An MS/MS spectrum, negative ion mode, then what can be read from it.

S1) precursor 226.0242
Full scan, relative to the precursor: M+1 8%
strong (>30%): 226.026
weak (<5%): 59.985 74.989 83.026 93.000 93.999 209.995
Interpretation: Level 4: C8H9ClF3NO | [M-H]-. Retention time: 1.4 min.

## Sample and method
Organism: Homo sapiens
Instrument: Thermo Scientific Q Exactive Orbitrap
Material: cerebrospinal fluid
Time: run-in start (before transplantation)
Treatment: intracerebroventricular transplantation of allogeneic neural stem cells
Method: lipidomics negative mode
Clinical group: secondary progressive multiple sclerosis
Run details: time group: START
Project: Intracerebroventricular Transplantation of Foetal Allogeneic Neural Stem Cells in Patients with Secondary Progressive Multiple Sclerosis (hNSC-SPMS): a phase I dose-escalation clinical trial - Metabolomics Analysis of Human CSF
